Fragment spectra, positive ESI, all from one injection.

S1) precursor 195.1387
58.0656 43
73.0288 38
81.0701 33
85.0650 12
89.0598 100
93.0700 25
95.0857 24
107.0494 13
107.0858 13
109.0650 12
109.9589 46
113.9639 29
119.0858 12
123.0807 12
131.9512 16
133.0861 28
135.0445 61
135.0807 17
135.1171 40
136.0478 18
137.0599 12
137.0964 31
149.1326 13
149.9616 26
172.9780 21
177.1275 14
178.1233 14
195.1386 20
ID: Ion C12H19O2+, likely [M+H]+ of C12H18O2; structure open. Retention 3.9 min.
Fragment ions: 195.1386 C12H19O2+ (precursor) | 177.1275 C12H17O+ loss of H2O | 149.1326 C11H17+ loss of CH2O2 | 137.0964 C9H13O+ loss of C3H6O | 137.0599 C8H9O2+ loss of C4H10 | 135.1171 C10H15+ loss of C2H4O2 | 135.0807 C9H11O+ loss of C3H8O | 123.0807 C8H11O+ loss of C4H8O | 119.0858 C9H11+ loss of C3H8O2 | 109.0650 C7H9O+ loss of C5H10O | 107.0858 C8H11+ loss of C4H8O2 | 107.0494 C7H7O+ loss of C5H12O | 95.0857 C7H11+ loss of C5H8O2 | 93.0700 C7H9+ loss of C5H10O2 | 85.0650 C5H9O+ loss of C7H10O | 81.0701 C6H9+ loss of C6H10O2 | 73.0288 C3H5O2+ loss of C9H14

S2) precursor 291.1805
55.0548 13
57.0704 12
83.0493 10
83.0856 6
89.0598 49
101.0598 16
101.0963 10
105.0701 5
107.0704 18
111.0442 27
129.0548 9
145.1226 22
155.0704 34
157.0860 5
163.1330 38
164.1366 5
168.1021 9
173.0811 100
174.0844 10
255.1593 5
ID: Ion C14H27O6+, likely [M+H]+ of C14H26O6; structure open. Retention 3.9 min.
Chance of each structure for C14H26O6 [M+H]+: 6-[2-(2-butoxyethoxy)ethoxy]-6-oxohexanoic acid, CCCCOCCOCCOC(=O)CCCCC(=O)O (46%) | other (54%)
Fragment ions: 255.1593 C14H23O4+ loss of 2 H2O | 173.0811 C8H13O4+ loss of C6H14O2 | 163.1330 C8H19O3+ loss of C6H8O3 | 157.0860 C8H13O3+ loss of C6H14O3 | 155.0704 C8H11O3+ loss of C6H16O3 | 145.1226 C8H17O2+ loss of C6H10O4 | 129.0548 C6H9O3+ loss of C8H18O3 | 111.0442 C6H7O2+ loss of C8H20O4 | 107.0704 C4H11O3+ loss of C10H16O3 | 105.0701 C8H9+ loss of C6H18O6 | 101.0963 C6H13O+ loss of C8H14O5 | 101.0598 C5H9O2+ loss of C9H18O4 | 89.0598 C4H9O2+ | 83.0856 C6H11+ | 83.0493 C5H7O+ | 57.0704 C4H9+ | 55.0548 C4H7+

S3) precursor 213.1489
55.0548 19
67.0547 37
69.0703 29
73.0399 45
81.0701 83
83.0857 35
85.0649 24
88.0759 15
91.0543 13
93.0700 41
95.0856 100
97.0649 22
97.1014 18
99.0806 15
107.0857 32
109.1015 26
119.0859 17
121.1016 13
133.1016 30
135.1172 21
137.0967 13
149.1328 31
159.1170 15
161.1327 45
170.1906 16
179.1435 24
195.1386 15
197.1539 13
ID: Composition C12H21O3+; not identified further. Retention 3.9 min.
Fragment ions: 195.1386 C12H19O2+ loss of H2O | 159.1170 C12H15+ loss of 3 H2O | 149.1328 C11H17+ loss of CH2O2 + H2O | 137.0967 C9H13O+ loss of C3H8O2 | 135.1172 C10H15+ loss of C2H6O3 | 133.1016 C10H13+ loss of C2H8O3 | 121.1016 C9H13+ loss of C3H8O3 | 119.0859 C9H11+ loss of C3H10O3 | 109.1015 C8H13+ loss of C4H8O3 | 107.0857 C8H11+ loss of C4H10O3 | 99.0806 C6H11O+ loss of C6H10O2 | 97.1014 C7H13+ loss of C5H8O3 | 97.0649 C6H9O+ loss of C6H12O2 | 95.0856 C7H11+ loss of C5H10O3 | 93.0700 C7H9+ loss of C5H12O3 | 91.0543 C7H7+ loss of C5H14O3 | 85.0649 C5H9O+ loss of C7H12O2 | 83.0857 C6H11+ loss of C6H10O3 | 81.0701 C6H9+ loss of C6H12O3 | 69.0703 C5H9+ loss of C7H12O3 | 67.0547 C5H7+ loss of C7H14O3 | 55.0548 C4H7+ loss of C8H14O3

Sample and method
Organism or sample type: Homo sapiens
Instrument: Q Exactive
Study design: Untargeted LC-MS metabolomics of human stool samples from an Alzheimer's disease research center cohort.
Sample metadata: material: stool
Study: U19 Stanford ADRC Samples
